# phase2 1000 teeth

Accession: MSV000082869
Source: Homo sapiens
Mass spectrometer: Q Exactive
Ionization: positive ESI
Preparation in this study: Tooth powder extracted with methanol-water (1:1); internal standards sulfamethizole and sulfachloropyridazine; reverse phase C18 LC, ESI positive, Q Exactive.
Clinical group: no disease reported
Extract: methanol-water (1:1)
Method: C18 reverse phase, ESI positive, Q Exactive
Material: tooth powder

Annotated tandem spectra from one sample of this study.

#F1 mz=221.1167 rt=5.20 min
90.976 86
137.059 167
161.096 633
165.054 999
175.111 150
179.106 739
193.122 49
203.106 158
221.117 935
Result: Ion formula C13H17O3+; adduct and structure open.
Fragment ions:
  137.059: C8H9O2+ loss of C5H8O
  161.096: C11H13O+ loss of C2H4O2
  165.054: C9H9O3+ loss of C4H8
  175.111: C12H15O+ loss of CH2O2
  179.106: C11H15O2+ loss of C2H2O
  193.122: C12H17O2+ loss of CO
  203.106: C13H15O2+ loss of H2O
  221.117: precursor

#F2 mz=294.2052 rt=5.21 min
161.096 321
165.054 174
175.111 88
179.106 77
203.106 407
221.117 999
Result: Ion formula C17H28NO3+; adduct and structure open. Class: Benzene and substituted derivatives.
Fragment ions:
  161.096: C11H13O+ loss of C6H15NO2
  165.054: C9H9O3+ loss of C8H19N
  175.111: C12H15O+ loss of C5H13NO2
  179.106: C11H15O2+ loss of C6H13NO
  221.117: C13H17O3+ loss of C4H11N

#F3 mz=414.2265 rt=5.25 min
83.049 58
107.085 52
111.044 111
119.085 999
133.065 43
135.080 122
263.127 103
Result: Ion formula C24H32NO5+; adduct and structure open.
Fragment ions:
  83.049: C5H7O+
  107.085: C8H11+
  111.044: C6H7O2+
  119.085: C9H11+
  133.065: C9H9O+
  135.080: C9H11O+
  263.127: C15H19O4+ loss of C9H13NO

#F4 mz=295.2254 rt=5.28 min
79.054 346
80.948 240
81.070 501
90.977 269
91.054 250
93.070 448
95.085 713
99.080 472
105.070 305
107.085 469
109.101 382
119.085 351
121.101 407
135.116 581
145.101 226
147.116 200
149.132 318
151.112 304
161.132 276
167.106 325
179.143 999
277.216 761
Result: Ion C18H31O3+, likely [M+H]+ of C18H30O3; structure open.
Fragment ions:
  79.054: C6H7+
  81.070: C6H9+
  91.054: C7H7+
  93.070: C7H9+
  95.085: C7H11+
  99.080: C6H11O+ loss of C12H20O2
  105.070: C8H9+ loss of C10H22O3
  107.085: C8H11+ loss of C10H20O3
  109.101: C8H13+ loss of C10H18O3
  119.085: C9H11+ loss of C9H20O3
  121.101: C9H13+ loss of C9H18O3
  135.116: C10H15+ loss of C8H16O3
  145.101: C11H13+ loss of C7H18O3
  147.116: C11H15+ loss of C7H16O3
  149.132: C11H17+ loss of C7H14O3
  151.112: C10H15O+ loss of C8H16O2
  161.132: C12H17+ loss of C6H14O3
  167.106: C10H15O2+ loss of C8H16O
  179.143: C12H19O+ loss of C6H12O2
  277.216: C18H29O2+ loss of H2O

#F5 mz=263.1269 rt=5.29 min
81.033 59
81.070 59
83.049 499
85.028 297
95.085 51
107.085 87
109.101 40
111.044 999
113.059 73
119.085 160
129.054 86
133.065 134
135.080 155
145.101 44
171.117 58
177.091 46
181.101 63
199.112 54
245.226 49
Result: Ion formula C15H19O4+; adduct and structure open.
Fragment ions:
  81.033: C5H5O+ loss of C10H14O3
  81.070: C6H9+ loss of C9H10O4
  83.049: C5H7O+ loss of C10H12O3
  85.028: C4H5O2+ loss of C11H14O2
  95.085: C7H11+ loss of C8H8O4
  107.085: C8H11+ loss of C7H8O4
  109.101: C8H13+ loss of C7H6O4
  111.044: C6H7O2+ loss of C9H12O2
  113.059: C6H9O2+ loss of C9H10O2
  119.085: C9H11+ loss of C6H8O4
  129.054: C6H9O3+ loss of C9H10O
  133.065: C9H9O+ loss of C6H10O3
  135.080: C9H11O+ loss of C6H8O3
  145.101: C11H13+ loss of C4H6O4
  171.117: C13H15+ loss of C2H4O4
  177.091: C11H13O2+ loss of C4H6O2
  181.101: C14H13+ loss of CH6O4
  199.112: C14H15O+ loss of CH2O2 + H2O

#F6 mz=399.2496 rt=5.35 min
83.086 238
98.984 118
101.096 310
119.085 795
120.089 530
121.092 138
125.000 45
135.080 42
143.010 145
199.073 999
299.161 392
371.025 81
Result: [M+H]+ of C18H39O7P: Tri(butoxyethyl)phosphate, CCCCOCCOP(=O)(OCCOCCCC)OCCOCCCC.
Possible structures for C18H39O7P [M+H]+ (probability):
  Tri(butoxyethyl)phosphate, CCCCOCCOP(=O)(OCCOCCCC)OCCOCCCC, p=92%
  other, p=8%
Fragment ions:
  83.086: C6H11+
  98.984: H4O4P+
  101.096: C6H13O+ from *CCOCCCC
  119.085: C9H11+
  125.000: C2H6O4P+
  135.080: C9H11O+
  143.010: C2H8O5P+
  199.073: C6H16O5P+
  299.161: C12H28O6P+ from *OP(=O)(OCCOCCCC)OCCOCCCC

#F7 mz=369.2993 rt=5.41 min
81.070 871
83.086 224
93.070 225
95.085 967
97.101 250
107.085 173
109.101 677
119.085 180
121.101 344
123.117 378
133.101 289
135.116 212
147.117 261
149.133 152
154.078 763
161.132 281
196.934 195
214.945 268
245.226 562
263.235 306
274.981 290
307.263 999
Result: Ion C22H41O4+, likely [M+H]+ of C22H40O4; structure open. Class: Fatty Acyls.
Possible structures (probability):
  2-(2-hydroxyethoxy)ethyl (9Z,12Z)-octadeca-9,12-dienoate, CCCCCC=CCC=CCCCCCCCC(=O)OCCOCCO as [M+H]+, p=44%
  2-(2-hydroxyethoxy)ethyl (Z,12R)-12-hydroxyoctadec-9-enoate, CCCCCCC(O)CC=CCCCCCCCC(=O)OCCOCCO as [M+H-H2O]+, p=3%
  other, p=53%
Fragment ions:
  81.070: C6H9+
  83.086: C6H11+
  93.070: C7H9+
  95.085: C7H11+
  97.101: C7H13+
  107.085: C8H11+
  109.101: C8H13+
  119.085: C9H11+
  121.101: C9H13+
  123.117: C9H15+
  133.101: C10H13+
  135.116: C10H15+
  147.117: C11H15+
  149.133: C11H17+
  161.132: C12H17+
  263.235: C18H31O+ loss of C4H10O3
  307.263: C20H35O2+ loss of C2H6O2

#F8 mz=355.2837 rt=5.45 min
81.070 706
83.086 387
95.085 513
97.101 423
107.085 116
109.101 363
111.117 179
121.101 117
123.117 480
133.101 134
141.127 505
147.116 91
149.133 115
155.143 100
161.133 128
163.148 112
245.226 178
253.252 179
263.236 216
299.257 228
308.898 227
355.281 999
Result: [M+H]+ of C21H38O4. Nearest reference: MG 18:2; the fit is partial. Compound class: monoacylglycerol.
Fragment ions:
  81.070: C6H9+
  83.086: C6H11+
  95.085: C7H11+
  97.101: C7H13+
  107.085: C8H11+
  109.101: C8H13+
  111.117: C8H15+
  121.101: C9H13+
  123.117: C9H15+
  133.101: C10H13+
  147.116: C11H15+
  149.133: C11H17+
  161.133: C12H17+ loss of C9H22O4
  163.148: C12H19+ loss of C9H20O4
  245.226: C18H29+ loss of C3H10O4
  263.236: C18H31O+ loss of C3H8O3
  355.281: precursor

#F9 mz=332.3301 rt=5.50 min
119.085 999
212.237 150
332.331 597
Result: Ion formula C23H42N+; adduct and structure open. Class: Benzene and substituted derivatives.
Fragment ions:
  119.085: C9H11+
  212.237: C14H30N+ loss of C9H12
  332.331: precursor

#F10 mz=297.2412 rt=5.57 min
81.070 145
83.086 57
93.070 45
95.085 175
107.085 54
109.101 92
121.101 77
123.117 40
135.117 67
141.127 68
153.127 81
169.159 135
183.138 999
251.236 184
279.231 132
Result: Ion formula C18H33O3+; adduct and structure open.
Fragment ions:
  81.070: C6H9+
  83.086: C6H11+
  93.070: C7H9+
  95.085: C7H11+
  107.085: C8H11+ loss of C10H22O3
  109.101: C8H13+ loss of C10H20O3
  121.101: C9H13+ loss of C9H20O3
  123.117: C9H15+ loss of C9H18O3
  135.117: C10H15+ loss of C8H18O3
  141.127: C9H17O+ loss of C9H16O2
  153.127: C10H17O+ loss of C8H16O2
  169.159: C11H21O+ loss of C7H12O2
  183.138: C11H19O2+ loss of C7H14O
  251.236: C17H31O+ loss of CH2O2
  279.231: C18H31O2+ loss of H2O

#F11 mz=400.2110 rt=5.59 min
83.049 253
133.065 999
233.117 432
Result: Ion C23H30NO5+, likely [M+NH4]+ of C23H26O5; structure open. Class: Benzene and substituted derivatives.
Fragment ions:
  83.049: C5H7O+
  133.065: C9H9O+
  233.117: C14H17O3+ loss of C9H13NO2

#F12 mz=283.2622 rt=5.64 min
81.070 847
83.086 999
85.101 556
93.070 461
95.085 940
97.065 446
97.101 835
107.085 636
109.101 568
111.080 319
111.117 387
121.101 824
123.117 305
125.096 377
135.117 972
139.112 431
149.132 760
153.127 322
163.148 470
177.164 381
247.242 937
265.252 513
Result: Ion formula C18H35O2+; adduct and structure open.
Fragment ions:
  81.070: C6H9+
  83.086: C6H11+
  85.101: C6H13+ loss of C12H22O2
  93.070: C7H9+ loss of C11H26O2
  95.085: C7H11+ loss of C11H24O2
  97.065: C6H9O+ loss of C12H26O
  97.101: C7H13+ loss of C11H22O2
  107.085: C8H11+ loss of C10H24O2
  109.101: C8H13+ loss of C10H22O2
  111.080: C7H11O+ loss of C11H24O
  111.117: C8H15+ loss of C10H20O2
  121.101: C9H13+ loss of C9H22O2
  123.117: C9H15+ loss of C9H20O2
  125.096: C8H13O+ loss of C10H22O
  135.117: C10H15+ loss of C8H20O2
  139.112: C9H15O+ loss of C9H20O
  149.132: C11H17+ loss of C7H18O2
  153.127: C10H17O+ loss of C8H18O
  247.242: C18H31+ loss of 2 H2O
  265.252: C18H33O+ loss of H2O

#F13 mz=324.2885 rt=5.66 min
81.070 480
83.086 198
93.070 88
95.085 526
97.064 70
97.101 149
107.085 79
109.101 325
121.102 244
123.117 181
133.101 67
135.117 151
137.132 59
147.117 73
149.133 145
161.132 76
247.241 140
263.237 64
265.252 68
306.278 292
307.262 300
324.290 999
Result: Ion formula C20H38NO2+; adduct and structure open.
Fragment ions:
  81.070: C6H9+
  83.086: C6H11+
  93.070: C7H9+
  95.085: C7H11+
  97.064: C6H9O+
  97.101: C7H13+
  107.085: C8H11+
  109.101: C8H13+
  121.102: C9H13+
  123.117: C9H15+
  133.101: C10H13+ loss of C10H25NO2
  135.117: C10H15+ loss of C10H23NO2
  137.132: C10H17+ loss of C10H21NO2
  147.117: C11H15+ loss of C9H23NO2
  149.133: C11H17+ loss of C9H21NO2
  161.132: C12H17+ loss of C8H21NO2
  247.241: C18H31+ loss of C2H7NO2
  263.237: C18H31O+ loss of C2H7NO
  265.252: C18H33O+ loss of C2H5NO
  306.278: C20H36NO+ loss of H2O
  307.262: C20H35O2+ loss of NH3
  324.290: precursor

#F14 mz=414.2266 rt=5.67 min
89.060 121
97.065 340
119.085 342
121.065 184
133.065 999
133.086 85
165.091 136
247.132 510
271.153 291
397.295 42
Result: Ion formula C24H32NO5+; adduct and structure open. Class: Benzene and substituted derivatives.
Fragment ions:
  97.065: C6H9O+
  119.085: C9H11+
  121.065: C8H9O+
  133.065: C9H9O+
  165.091: C10H13O2+
  247.132: C15H19O3+ loss of C9H13NO2
  271.153: C14H23O5+ loss of C10H9N

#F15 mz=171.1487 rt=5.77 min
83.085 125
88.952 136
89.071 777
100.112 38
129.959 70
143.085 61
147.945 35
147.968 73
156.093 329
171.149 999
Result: Ion C9H19N2O+, likely [M+H]+ of C9H18N2O; structure open.
Possible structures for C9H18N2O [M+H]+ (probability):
  2-amino-N-cyclohexylpropanamide, CC(N)C(=O)NC1CCCCC1, p=10%
  other, p=90%
Fragment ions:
  83.085: C6H11+ loss of C3H8N2O
  89.071: C3H9N2O+ loss of C6H10
  100.112: C6H14N+ loss of C3H5NO
  171.149: precursor

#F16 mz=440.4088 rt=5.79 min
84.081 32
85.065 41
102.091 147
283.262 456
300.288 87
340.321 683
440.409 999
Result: Ion C27H54NO3+, likely [M+H]+ of C27H53NO3; structure open. Class: Fatty Acyls.
Possible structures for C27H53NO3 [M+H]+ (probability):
  CCCCCCCCCCCCCCCC(=O)OCCN1C(C)(C)CC(O)CC1(C)C (in silico), p=20%
  other, p=80%
Fragment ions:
  84.081: C5H10N+
  85.065: C5H9O+
  102.091: C5H12NO+
  283.262: C18H35O2+ loss of C9H19NO
  300.288: C18H38NO2+ loss of C9H16O
  340.321: C21H42NO2+ loss of C6H12O
  440.409: precursor

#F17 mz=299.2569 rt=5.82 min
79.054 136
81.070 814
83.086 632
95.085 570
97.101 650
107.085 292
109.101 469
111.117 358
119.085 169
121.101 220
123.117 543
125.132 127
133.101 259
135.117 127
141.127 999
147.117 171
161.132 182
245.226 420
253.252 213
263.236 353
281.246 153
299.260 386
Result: Ion formula C18H35O3+; adduct and structure open.
Fragment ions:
  79.054: C6H7+
  81.070: C6H9+
  83.086: C6H11+
  95.085: C7H11+
  97.101: C7H13+
  107.085: C8H11+ loss of C10H24O3
  109.101: C8H13+ loss of C10H22O3
  111.117: C8H15+ loss of C10H20O3
  119.085: C9H11+ loss of C9H24O3
  121.101: C9H13+ loss of C9H22O3
  123.117: C9H15+ loss of C9H20O3
  125.132: C9H17+ loss of C9H18O3
  133.101: C10H13+ loss of C8H22O3
  135.117: C10H15+ loss of C8H20O3
  141.127: C9H17O+ loss of C9H18O2
  147.117: C11H15+ loss of C7H20O3
  161.132: C12H17+ loss of C6H18O3
  245.226: C18H29+ loss of 3 H2O
  253.252: C17H33O+ loss of CH2O2
  263.236: C18H31O+ loss of 2 H2O
  281.246: C18H33O2+ loss of H2O
  299.260: precursor

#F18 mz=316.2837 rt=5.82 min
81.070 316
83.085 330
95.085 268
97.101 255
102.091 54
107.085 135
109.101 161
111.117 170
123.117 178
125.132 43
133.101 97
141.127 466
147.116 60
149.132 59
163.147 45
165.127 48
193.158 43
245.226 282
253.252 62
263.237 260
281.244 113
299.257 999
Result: Ion C18H38NO3+, likely [M+NH4]+ of C18H34O3; structure open. Class: Fatty Acyls.
Possible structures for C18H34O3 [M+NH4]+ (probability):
  FA 18:1+1O, CCCCCCCCC1OC1CCCCCCCC(=O)O, p=29%
  10-Oxooctadecanoic acid, CCCCCCCCC(=O)CCCCCCCCC(=O)O, p=25%
  9-Oxooctadecanoic acid, CCCCCCCCCC(=O)CCCCCCCC(=O)O, p=4%
  other, p=42%
Fragment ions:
  81.070: C6H9+
  83.085: C6H11+
  95.085: C7H11+
  97.101: C7H13+
  107.085: C8H11+
  109.101: C8H13+
  111.117: C8H15+
  123.117: C9H15+ loss of C9H23NO3
  125.132: C9H17+ loss of C9H21NO3
  133.101: C10H13+ loss of C8H25NO3
  141.127: C9H17O+ loss of C9H21NO2
  147.116: C11H15+ loss of C7H23NO3
  149.132: C11H17+ loss of C7H21NO3
  163.147: C12H19+ loss of C6H19NO3
  165.127: C11H17O+ loss of C7H21NO2
  245.226: C18H29+ loss of H9NO3
  253.252: C17H33O+ loss of CH5NO2
  263.237: C18H31O+ loss of 2 H2O + NH3
  299.257: C18H35O3+ loss of NH3

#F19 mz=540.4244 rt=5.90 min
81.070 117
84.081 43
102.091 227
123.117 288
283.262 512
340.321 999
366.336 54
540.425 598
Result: Ion formula C31H58NO6+; adduct and structure open. Class: Fatty Acyls.
Fragment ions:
  81.070: C6H9+
  84.081: C5H10N+
  102.091: C5H12NO+
  123.117: C9H15+
  283.262: C18H35O2+
  340.321: C21H42NO2+
  366.336: C23H44NO2+ loss of C8H14O4
  540.425: precursor

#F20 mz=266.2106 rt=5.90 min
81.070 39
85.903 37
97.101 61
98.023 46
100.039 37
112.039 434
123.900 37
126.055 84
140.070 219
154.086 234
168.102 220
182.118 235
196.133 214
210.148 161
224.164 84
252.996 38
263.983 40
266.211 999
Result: Ion formula C16H28NO2+; adduct and structure open.
Fragment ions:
  81.070: C6H9+ loss of C10H19NO2
  97.101: C7H13+ loss of C9H15NO2
  98.023: C4H4NO2+ loss of C12H24
  100.039: C4H6NO2+ loss of C12H22
  112.039: C5H6NO2+ loss of C11H22
  126.055: C6H8NO2+ loss of C10H20
  140.070: C7H10NO2+ loss of C9H18
  154.086: C8H12NO2+ loss of C8H16
  168.102: C9H14NO2+ loss of C7H14
  182.118: C10H16NO2+ loss of C6H12
  196.133: C11H18NO2+ loss of C5H10
  210.148: C12H20NO2+ loss of C4H8
  224.164: C13H22NO2+ loss of C3H6
  266.211: precursor

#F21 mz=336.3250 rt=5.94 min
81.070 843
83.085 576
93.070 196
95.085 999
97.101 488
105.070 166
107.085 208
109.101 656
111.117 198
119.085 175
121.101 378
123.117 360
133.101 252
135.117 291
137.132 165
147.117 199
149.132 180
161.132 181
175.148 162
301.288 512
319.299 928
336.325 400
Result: Ion C22H42NO+, likely [M+H]+ of C22H41NO; structure open.
Fragment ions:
  81.070: C6H9+
  83.085: C6H11+
  93.070: C7H9+
  95.085: C7H11+
  97.101: C7H13+
  105.070: C8H9+
  107.085: C8H11+
  109.101: C8H13+
  111.117: C8H15+
  119.085: C9H11+
  121.101: C9H13+
  123.117: C9H15+
  133.101: C10H13+
  135.117: C10H15+
  137.132: C10H17+ loss of C12H25NO
  147.117: C11H15+ loss of C11H27NO
  149.132: C11H17+ loss of C11H25NO
  161.132: C12H17+ loss of C10H25NO
  175.148: C13H19+ loss of C9H23NO
  301.288: C22H37+ loss of H2O + NH3
  319.299: C22H39O+ loss of NH3
  336.325: precursor

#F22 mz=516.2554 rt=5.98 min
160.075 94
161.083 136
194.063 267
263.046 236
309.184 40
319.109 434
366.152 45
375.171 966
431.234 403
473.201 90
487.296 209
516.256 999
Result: Unknown.

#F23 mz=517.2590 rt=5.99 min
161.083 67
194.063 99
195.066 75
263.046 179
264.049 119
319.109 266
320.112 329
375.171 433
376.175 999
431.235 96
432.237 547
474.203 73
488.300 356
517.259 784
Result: No annotation.

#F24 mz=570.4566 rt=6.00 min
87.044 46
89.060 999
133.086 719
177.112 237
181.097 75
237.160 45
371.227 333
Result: Ion C29H64NO9+, likely [M+NH4]+ of C29H60O9; structure open. Class: Organooxygen compounds.
Possible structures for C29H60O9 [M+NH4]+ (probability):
  CCCCCCCCCCCC(C)OCCOCCOCCOCCOCCOCCOCCOCCO, p=26%
  CCCCCCCCCCCCCOCCOCCOCCOCCOCCOCCOCCOCCO, p=14%
  CCCCCCCCCCC(CC)OCCOCCOCCOCCOCCOCCOCCOCCO (in silico), p=4%
  CCCCCCC(CCCCCC)OCCOCCOCCOCCOCCOCCOCCOCCO (in silico), p=3%
  other, p=53%
Fragment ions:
  87.044: C4H7O2+
  89.060: C4H9O2+
  133.086: C6H13O3+
  177.112: C8H17O4+
  371.227: C16H35O9+ loss of C13H29N

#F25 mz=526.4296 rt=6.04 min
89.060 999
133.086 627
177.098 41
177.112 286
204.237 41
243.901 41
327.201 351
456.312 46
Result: Ion C27H60NO8+, likely [M+NH4]+ of C27H56O8; structure open. Class: Organooxygen compounds.
Possible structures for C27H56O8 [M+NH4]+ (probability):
  CCCCCCCCCCCCCOCCOCCOCCOCCOCCOCCOCCO, p=19%
  CCCCCCCCCCCC(C)OCCOCCOCCOCCOCCOCCOCCO (in silico), p=10%
  other, p=71%
Fragment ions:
  327.201: C14H31O8+ loss of C13H29N
